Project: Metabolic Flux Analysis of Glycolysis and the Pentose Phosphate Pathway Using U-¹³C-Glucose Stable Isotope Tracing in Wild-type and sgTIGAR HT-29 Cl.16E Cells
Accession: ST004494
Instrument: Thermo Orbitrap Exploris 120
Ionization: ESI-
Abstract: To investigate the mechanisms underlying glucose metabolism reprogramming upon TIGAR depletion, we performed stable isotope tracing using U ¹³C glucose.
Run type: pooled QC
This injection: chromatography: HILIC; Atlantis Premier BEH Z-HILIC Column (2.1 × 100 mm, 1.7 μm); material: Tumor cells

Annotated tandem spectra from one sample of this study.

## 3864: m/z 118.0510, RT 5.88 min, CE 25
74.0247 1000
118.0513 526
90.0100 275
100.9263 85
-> Likely formula C4H9NO3 ([M-H]-, ion C4H8NO3-). (p = 0.98).
Possible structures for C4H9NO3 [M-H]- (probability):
threonine, CC(O)C(N)C(=O)O (0.36)
O-methylserine, COCC(N)C(=O)O (0.05)
none of these (0.59)

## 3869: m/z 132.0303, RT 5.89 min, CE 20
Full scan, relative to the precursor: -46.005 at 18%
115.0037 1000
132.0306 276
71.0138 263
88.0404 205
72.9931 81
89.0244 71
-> Fragment formulas: 115.0037 C4H3O4-, 71.0138 C3H3O2-. Ion formula C4H6NO4-; adduct and structure open. Likely class: Carboxylic acids and derivatives. (p = 1.00)

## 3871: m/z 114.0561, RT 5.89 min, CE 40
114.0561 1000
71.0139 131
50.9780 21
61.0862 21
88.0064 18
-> Ion formula C5H8NO2-; adduct and structure open. (p = 0.98)

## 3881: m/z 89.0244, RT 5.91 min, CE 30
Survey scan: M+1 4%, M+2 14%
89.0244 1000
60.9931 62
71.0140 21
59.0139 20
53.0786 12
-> Peaks explained: 71.0140 C3H3O2-, 60.9931 CHO3-, 59.0139 C2H3O2-. Likely formula C3H6O3 ([M-H]-, ion C3H5O3-). (p = 0.98).
Possible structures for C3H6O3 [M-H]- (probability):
Glyceraldehyde, O=CC(O)CO (0.36)
3-hydroxypropionic acid, O=C(O)CCO (0.06)
2-hydroperoxypropanal, CC(C=O)OO (0.05)
none of these (0.53)

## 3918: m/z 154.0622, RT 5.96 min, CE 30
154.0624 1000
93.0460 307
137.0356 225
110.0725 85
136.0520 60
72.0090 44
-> Losses: H3N (ammonia) to 137.0356, H2O (water) to 136.0520, CO2 (carbon dioxide) to 110.0725. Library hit: histidine; C6H9N3O2; [M-H]-; NC(Cc1cnc[nH]1)C(=O)O. (Carboxylic acids and derivatives)

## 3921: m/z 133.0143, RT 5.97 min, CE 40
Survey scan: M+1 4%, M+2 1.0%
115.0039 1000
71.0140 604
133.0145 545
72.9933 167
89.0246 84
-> Fragment formulas: 115.0039 C4H3O4-, 72.9933 C2HO3-, 71.0140 C3H3O2-. Malic acid, C4H6O5, [M-H]-, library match (level 2). SMILES O=C(O)CC(O)C(=O)O

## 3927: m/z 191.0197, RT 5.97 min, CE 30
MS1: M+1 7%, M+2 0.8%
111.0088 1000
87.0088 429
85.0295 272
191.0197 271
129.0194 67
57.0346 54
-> Fragments: 111.0088 C5H3O3-, 87.0088 C3H3O3-. Citric acid, C6H8O7, [M-H]-, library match (level 2). SMILES O=C(O)C(O)(CC(=O)O)CC(=O)O. Compound class: Organic acids and derivatives / Carboxylic acids and derivatives.

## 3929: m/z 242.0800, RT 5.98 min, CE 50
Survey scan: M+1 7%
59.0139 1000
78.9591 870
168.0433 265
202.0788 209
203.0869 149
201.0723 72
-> Fragment formulas: 168.0433 C4H11NO4P-, 78.9591 O3P-, 59.0139 C2H3O2-. Ion formula C7H17NO6P-; adduct and structure open. (p = 0.95)

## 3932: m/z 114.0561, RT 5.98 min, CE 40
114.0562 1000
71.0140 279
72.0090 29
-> Peaks explained: 72.0090 C2H2NO2-, 71.0140 C3H3O2-. Ion formula C5H8NO2-; adduct and structure open. (p = 0.94)

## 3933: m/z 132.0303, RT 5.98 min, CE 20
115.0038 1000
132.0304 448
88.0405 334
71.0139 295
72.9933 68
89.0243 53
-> Assigned ions: 115.0038 C4H3O4-, 88.0405 C3H6NO2-. Ion formula C4H6NO4-; adduct and structure open. Likely class: Carboxylic acids and derivatives. (p = 1.00)

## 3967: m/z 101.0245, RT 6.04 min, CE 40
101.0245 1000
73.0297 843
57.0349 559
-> Peaks explained: 73.0297 C3H5O2-, 57.0349 C3H5O-. Ion formula C4H5O3-; adduct and structure open. (p = 1.00)

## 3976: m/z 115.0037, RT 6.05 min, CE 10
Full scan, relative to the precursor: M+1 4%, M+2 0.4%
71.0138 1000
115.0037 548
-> Ion formula C4H3O4-; adduct and structure open. This ion alone may not settle the call. (p = 0.98)
